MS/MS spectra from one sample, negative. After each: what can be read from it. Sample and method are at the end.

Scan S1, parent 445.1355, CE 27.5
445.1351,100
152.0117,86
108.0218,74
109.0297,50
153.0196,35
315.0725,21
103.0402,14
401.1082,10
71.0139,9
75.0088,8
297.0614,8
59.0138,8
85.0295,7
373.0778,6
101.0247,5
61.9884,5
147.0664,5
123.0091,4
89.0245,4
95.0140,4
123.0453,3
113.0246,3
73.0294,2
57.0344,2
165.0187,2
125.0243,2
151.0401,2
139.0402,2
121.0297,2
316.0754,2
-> Ion C19H25O12-, likely [M-H]- of C19H26O12; structure open.
Peak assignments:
59.0138 = C2H3O2-
71.0139 = C3H3O2-
75.0088 = C2H3O3-
85.0295 = C4H5O2-
89.0245 = C3H5O3-
95.0140 = C5H3O2-
101.0247 = C4H5O3-
103.0402 = C4H7O3-
108.0218 = C6H4O2-•
109.0297 = C6H5O2-
147.0664 = C6H11O4-
152.0117 = C7H4O4-•
153.0196 = C7H5O4-
297.0614 = C13H13O8-
315.0725 = C13H15O9-
373.0778 = C15H17O11- (C4H8O lost)
401.1082 = C17H21O11- (C2H4O lost)
445.1351 = C19H25O12- (precursor)

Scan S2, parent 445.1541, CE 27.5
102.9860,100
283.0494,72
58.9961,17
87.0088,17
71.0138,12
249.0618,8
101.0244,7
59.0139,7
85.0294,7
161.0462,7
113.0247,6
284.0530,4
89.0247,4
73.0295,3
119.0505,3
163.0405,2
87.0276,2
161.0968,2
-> C20H29O9S- fits the precursor and fragments; [M-H]- of C20H30O9S. Structure not assigned.
Peak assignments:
58.9961 = C2H3S-
59.0139 = C2H3O2-
71.0138 = C3H3O2-
85.0294 = C4H5O2-
87.0088 = C3H3O3-
101.0244 = C4H5O3-
102.9860 = C3H3O2S-
113.0247 = C5H5O3-
161.0462 = C6H9O5-
249.0618 = C9H13O8-
283.0494 = C9H15O8S-

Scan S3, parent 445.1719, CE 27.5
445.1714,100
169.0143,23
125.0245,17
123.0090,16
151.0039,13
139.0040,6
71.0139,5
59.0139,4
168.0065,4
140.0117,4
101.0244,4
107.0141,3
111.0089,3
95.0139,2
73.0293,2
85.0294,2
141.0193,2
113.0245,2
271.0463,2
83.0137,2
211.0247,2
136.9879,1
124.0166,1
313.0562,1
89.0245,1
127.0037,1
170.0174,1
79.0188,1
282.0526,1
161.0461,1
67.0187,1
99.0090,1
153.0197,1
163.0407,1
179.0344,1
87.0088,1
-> Ion C20H29O11-, likely [M-H]- of C20H30O11; structure open.
Peak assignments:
59.0139 = C2H3O2-
71.0139 = C3H3O2-
73.0293 = C3H5O2-
83.0137 = C4H3O2-
85.0294 = C4H5O2-
89.0245 = C3H5O3-
95.0139 = C5H3O2-
101.0244 = C4H5O3-
111.0089 = C5H3O3-
113.0245 = C5H5O3-
125.0245 = C6H5O3-
127.0037 = C5H3O4-
140.0117 = C6H4O4-•
141.0193 = C6H5O4-
168.0065 = C7H4O5-•
169.0143 = C7H5O5-
211.0247 = C9H7O6-
271.0463 = C11H11O8-
313.0562 = C13H13O9-
445.1714 = C20H29O11- (precursor)

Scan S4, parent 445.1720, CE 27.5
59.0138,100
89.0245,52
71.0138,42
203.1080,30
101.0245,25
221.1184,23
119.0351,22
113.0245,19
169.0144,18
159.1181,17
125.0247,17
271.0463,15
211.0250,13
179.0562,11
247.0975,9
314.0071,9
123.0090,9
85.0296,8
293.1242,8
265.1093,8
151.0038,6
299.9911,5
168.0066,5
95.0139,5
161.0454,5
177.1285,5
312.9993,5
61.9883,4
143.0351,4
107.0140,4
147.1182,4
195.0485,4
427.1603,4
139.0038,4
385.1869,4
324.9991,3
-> Ion C20H29O11-, likely [M-H]- of C20H30O11; structure open.
Peak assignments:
59.0138 = C2H3O2-
71.0138 = C3H3O2-
85.0296 = C4H5O2-
89.0245 = C3H5O3-
95.0139 = C5H3O2-
101.0245 = C4H5O3-
113.0245 = C5H5O3-
119.0351 = C4H7O4-
125.0247 = C6H5O3-
143.0351 = C6H7O4-
159.1181 = C12H15-
161.0454 = C6H9O5-
169.0144 = C7H5O5-
177.1285 = C12H17O-
179.0562 = C6H11O6-
203.1080 = C13H15O2-
211.0250 = C9H7O6-
221.1184 = C13H17O3-
247.0975 = C14H15O4-
265.1093 = C14H17O5-
271.0463 = C11H11O8-
293.1242 = C12H21O8-

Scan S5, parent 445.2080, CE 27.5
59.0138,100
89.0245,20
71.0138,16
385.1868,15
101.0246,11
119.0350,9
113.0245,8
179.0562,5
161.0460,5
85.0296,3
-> Composition C21H33O10-; not identified further. Class: Prenol lipids.
Peak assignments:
59.0138 = C2H3O2-
71.0138 = C3H3O2-
89.0245 = C3H5O3-
101.0246 = C4H5O3-
113.0245 = C5H5O3-
119.0350 = C4H7O4-
161.0460 = C6H9O5-
179.0562 = C6H11O6-
385.1868 = C19H29O8- (C2H4O2 lost)

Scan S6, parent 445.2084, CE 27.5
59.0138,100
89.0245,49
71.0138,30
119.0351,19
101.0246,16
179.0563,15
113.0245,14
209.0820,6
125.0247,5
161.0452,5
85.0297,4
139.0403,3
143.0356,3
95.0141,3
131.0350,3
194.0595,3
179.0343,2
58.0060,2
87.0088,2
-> Ion C21H33O10-, likely [M-H]- of C21H34O10; structure open.
Structure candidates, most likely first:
CC(C=CC1(O)C(C)(C)CC(OC2OC(CO)C(O)C(O)C2O)CC1(C)O)=CC(=O)O as [M-H]- (0.05)
CC(=O)C=CC=C1C(C)(C)CC(OC2OC(CO)C(O)C(O)C2O)CC1(C)O as [M+HCOO]- (0.04)
CC(=CCC(COC1OC(CO)C(O)C(O)C1O)C(C)C(=O)O)CC1CC(C)C(=O)O1 as [M-H]- (0.03)
other (0.88)
Peak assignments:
59.0138 = C2H3O2-
71.0138 = C3H3O2-
85.0297 = C4H5O2-
89.0245 = C3H5O3-
101.0246 = C4H5O3-
113.0245 = C5H5O3-
119.0351 = C4H7O4-
125.0247 = C6H5O3-
161.0452 = C6H9O5-
179.0563 = C6H11O6-
209.0820 = C11H13O4-

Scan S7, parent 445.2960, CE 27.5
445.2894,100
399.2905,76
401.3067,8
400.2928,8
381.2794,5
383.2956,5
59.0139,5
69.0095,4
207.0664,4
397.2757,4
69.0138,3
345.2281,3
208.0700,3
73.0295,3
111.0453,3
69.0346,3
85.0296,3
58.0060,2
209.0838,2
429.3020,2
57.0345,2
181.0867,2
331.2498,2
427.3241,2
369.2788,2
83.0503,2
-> No annotation.

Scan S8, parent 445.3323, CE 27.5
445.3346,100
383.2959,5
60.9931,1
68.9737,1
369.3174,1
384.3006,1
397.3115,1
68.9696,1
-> Composition C28H45O4-; not identified further.
Structure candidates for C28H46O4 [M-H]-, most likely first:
CC1CCCC2(C)C1CCC1(C)C3CCC4(C(=O)O)CCC(C(CO)CO)C4C3CCC21 (0.13)
CC(=O)OC1(O)CC(O)CC2=CCC3C4CCC(C(C)CCC(C)C)C4(C)CCC3C21C (0.03)
other (0.84)
Peak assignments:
60.9931 = CHO3-
369.3174 = C26H41O- (C2H4O3 lost)
383.2959 = C26H39O2- (C2H6O2 lost)
397.3115 = C27H41O2- (CH4O2 lost)
445.3346 = C28H45O4- (precursor)

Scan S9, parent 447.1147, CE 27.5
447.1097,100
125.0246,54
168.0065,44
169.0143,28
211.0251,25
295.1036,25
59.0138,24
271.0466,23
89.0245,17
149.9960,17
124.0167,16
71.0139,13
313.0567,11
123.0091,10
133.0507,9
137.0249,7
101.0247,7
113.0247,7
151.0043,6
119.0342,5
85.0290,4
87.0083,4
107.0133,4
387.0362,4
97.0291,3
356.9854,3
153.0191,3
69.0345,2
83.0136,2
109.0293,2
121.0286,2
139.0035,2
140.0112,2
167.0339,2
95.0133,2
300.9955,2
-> No annotation.

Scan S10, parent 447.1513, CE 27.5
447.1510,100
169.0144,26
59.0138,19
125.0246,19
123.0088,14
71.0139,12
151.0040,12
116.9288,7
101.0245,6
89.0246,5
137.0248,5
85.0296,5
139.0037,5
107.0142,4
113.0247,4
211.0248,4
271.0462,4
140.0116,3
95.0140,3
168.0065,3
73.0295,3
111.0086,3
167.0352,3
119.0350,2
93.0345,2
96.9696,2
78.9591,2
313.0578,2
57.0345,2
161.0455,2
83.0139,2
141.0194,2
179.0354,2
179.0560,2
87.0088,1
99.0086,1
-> Composition C19H27O12-; not identified further.
Peak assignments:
57.0345 = C3H5O-
59.0138 = C2H3O2-
71.0139 = C3H3O2-
73.0295 = C3H5O2-
83.0139 = C4H3O2-
85.0296 = C4H5O2-
87.0088 = C3H3O3-
89.0246 = C3H5O3-
93.0345 = C6H5O-
95.0140 = C5H3O2-
99.0086 = C4H3O3-
101.0245 = C4H5O3-
111.0086 = C5H3O3-
113.0247 = C5H5O3-
119.0350 = C4H7O4-
125.0246 = C6H5O3-
137.0248 = C7H5O3-
140.0116 = C6H4O4-•
141.0194 = C6H5O4-
161.0455 = C6H9O5-
167.0352 = C8H7O4-
168.0065 = C7H4O5-•
169.0144 = C7H5O5-
179.0354 = C9H7O4-
179.0560 = C6H11O6-
211.0248 = C9H7O6-
271.0462 = C11H11O8-
313.0578 = C13H13O9-
447.1510 = C19H27O12- (precursor)

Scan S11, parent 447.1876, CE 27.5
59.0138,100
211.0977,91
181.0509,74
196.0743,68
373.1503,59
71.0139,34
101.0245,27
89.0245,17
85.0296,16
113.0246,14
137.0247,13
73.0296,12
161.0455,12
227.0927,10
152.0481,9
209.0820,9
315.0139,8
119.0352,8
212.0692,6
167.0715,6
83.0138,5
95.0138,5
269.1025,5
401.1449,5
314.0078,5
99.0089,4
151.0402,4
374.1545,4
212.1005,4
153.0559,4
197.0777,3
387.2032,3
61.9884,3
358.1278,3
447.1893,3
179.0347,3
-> Best ion formula, uncertain: C20H31O11-.
Peak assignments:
59.0138 = C2H3O2-
71.0139 = C3H3O2-
73.0296 = C3H5O2-
83.0138 = C4H3O2-
85.0296 = C4H5O2-
89.0245 = C3H5O3-
95.0138 = C5H3O2-
99.0089 = C4H3O3-
101.0245 = C4H5O3-
113.0246 = C5H5O3-
119.0352 = C4H7O4-
137.0247 = C7H5O3-
151.0402 = C8H7O3-
161.0455 = C6H9O5-
167.0715 = C9H11O3-
181.0509 = C9H9O4-
196.0743 = C10H12O4-•
209.0820 = C11H13O4-
211.0977 = C11H15O4-
227.0927 = C11H15O5-
269.1025 = C13H17O6-
373.1503 = C17H25O9- (C3H6O2 lost)
401.1449 = C18H25O10- (C2H6O lost)
447.1893 = C20H31O11- (precursor)

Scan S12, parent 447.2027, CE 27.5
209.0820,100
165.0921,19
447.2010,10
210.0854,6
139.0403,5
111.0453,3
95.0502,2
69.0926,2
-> Ion C24H31O8-, likely [M-H]- of C24H32O8; structure open.
Peak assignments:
139.0403 = C7H7O3-
165.0921 = C10H13O2-
209.0820 = C11H13O4-
447.2010 = C24H31O8- (precursor)

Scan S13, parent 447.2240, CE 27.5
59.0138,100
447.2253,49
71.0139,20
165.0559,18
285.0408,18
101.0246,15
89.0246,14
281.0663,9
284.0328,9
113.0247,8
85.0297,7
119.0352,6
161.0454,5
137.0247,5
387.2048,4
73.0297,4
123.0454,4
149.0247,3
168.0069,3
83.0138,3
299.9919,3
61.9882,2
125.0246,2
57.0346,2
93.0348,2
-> Composition C21H35O10-; not identified further.
Peak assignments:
59.0138 = C2H3O2-
71.0139 = C3H3O2-
73.0297 = C3H5O2-
85.0297 = C4H5O2-
89.0246 = C3H5O3-
101.0246 = C4H5O3-
113.0247 = C5H5O3-
119.0352 = C4H7O4-
137.0247 = C7H5O3-
161.0454 = C6H9O5-
165.0559 = C9H9O3-
447.2253 = C21H35O10- (precursor)

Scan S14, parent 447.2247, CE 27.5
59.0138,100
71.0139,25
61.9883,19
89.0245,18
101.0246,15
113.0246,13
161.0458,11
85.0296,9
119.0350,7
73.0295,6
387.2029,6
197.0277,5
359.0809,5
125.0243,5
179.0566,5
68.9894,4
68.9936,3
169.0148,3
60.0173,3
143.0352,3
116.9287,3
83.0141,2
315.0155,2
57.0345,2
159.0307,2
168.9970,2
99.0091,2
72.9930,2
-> Composition C21H35O10-; not identified further.
Peak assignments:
59.0138 = C2H3O2-
71.0139 = C3H3O2-
73.0295 = C3H5O2-
85.0296 = C4H5O2-
89.0245 = C3H5O3-
101.0246 = C4H5O3-
113.0246 = C5H5O3-
119.0350 = C4H7O4-
125.0243 = C6H5O3-
161.0458 = C6H9O5-
179.0566 = C6H11O6-
387.2029 = C19H31O8- (C2H4O2 lost)

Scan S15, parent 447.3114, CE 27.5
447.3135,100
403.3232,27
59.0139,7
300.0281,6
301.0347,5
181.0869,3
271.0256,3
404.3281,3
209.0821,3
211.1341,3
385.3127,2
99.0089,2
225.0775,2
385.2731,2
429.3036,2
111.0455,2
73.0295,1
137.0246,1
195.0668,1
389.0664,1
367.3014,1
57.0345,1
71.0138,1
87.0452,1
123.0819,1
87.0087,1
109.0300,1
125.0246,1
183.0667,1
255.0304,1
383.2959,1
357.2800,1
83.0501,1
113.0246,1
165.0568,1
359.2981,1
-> Composition C27H43O5-; not identified further.
Peak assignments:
57.0345 = C3H5O-
59.0139 = C2H3O2-
71.0138 = C3H3O2-
73.0295 = C3H5O2-
87.0087 = C3H3O3-
87.0452 = C4H7O2-
99.0089 = C4H3O3-
109.0300 = C6H5O2-
111.0455 = C6H7O2-
123.0819 = C8H11O-
125.0246 = C6H5O3-
137.0246 = C7H5O3-
181.0869 = C10H13O3-
183.0667 = C9H11O4-
195.0668 = C10H11O4-
209.0821 = C11H13O4-
211.1341 = C12H19O3-
225.0775 = C11H13O5-
357.2800 = C24H37O2- (C3H6O3 lost)
367.3014 = C26H39O- (CH4O4 lost)
383.2959 = C26H39O2- (CH2O2 + H2O lost)
385.3127 = C26H41O2- (CH2O3 lost)
403.3232 = C26H43O3- (CO2 lost)
447.3135 = C27H43O5- (precursor)

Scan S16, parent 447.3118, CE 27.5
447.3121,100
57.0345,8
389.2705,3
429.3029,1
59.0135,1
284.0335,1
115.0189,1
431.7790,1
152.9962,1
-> Composition C27H43O5-; not identified further.
Peak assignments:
57.0345 = C3H5O-
59.0135 = C2H3O2-
389.2705 = C24H37O4- (C3H6O lost)
429.3029 = C27H41O4- (H2O lost)
447.3121 = C27H43O5- (precursor)

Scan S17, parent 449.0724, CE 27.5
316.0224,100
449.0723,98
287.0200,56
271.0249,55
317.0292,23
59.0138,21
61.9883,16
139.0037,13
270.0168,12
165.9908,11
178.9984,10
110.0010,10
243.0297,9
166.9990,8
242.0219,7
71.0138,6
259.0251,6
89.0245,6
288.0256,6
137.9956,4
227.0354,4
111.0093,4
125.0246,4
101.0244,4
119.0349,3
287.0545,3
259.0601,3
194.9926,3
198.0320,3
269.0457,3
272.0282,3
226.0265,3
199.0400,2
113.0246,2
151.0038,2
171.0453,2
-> Level 3: C20H18O12 | [M-H]- | Myricetin-3-O-xyloside or isomer | O=c1c(OC2OCC(O)C(O)C2O)c(-c2cc(O)c(O)c(O)c2)oc2cc(O)cc(O)c12. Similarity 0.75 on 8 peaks.
Peak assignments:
243.0297 = C13H7O5-
259.0251 = C13H7O6-
316.0224 = C15H8O8-•
449.0723 = C20H17O12- (precursor)

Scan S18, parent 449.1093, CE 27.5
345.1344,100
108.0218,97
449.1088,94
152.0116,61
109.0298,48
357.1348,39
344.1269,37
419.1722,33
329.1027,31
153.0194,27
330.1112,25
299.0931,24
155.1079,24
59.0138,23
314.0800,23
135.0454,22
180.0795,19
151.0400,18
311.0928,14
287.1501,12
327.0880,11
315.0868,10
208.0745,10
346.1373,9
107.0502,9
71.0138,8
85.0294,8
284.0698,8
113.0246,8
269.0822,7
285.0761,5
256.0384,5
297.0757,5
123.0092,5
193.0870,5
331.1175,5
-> Ion C21H21O11-, likely [M-H]- of C21H22O11; structure open.
Peak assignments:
59.0138 = C2H3O2-
71.0138 = C3H3O2-
85.0294 = C4H5O2-
107.0502 = C7H7O-
108.0218 = C6H4O2-•
109.0298 = C6H5O2-
113.0246 = C5H5O3-
135.0454 = C8H7O2-
151.0400 = C8H7O3-
152.0116 = C7H4O4-•
153.0194 = C7H5O4-
155.1079 = C9H15O2-
180.0795 = C10H12O3-•
193.0870 = C11H13O3-
269.0822 = C16H13O4-
299.0931 = C17H15O5-
311.0928 = C18H15O5-
314.0800 = C17H14O6-•
315.0868 = C17H15O6-
327.0880 = C18H15O6-
329.1027 = C18H17O6-
330.1112 = C18H18O6-•
344.1269 = C19H20O6-•
449.1088 = C21H21O11- (precursor)

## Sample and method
Study organism: Callistemon rigidus
Mass spectrometer: Q Exactive
Title: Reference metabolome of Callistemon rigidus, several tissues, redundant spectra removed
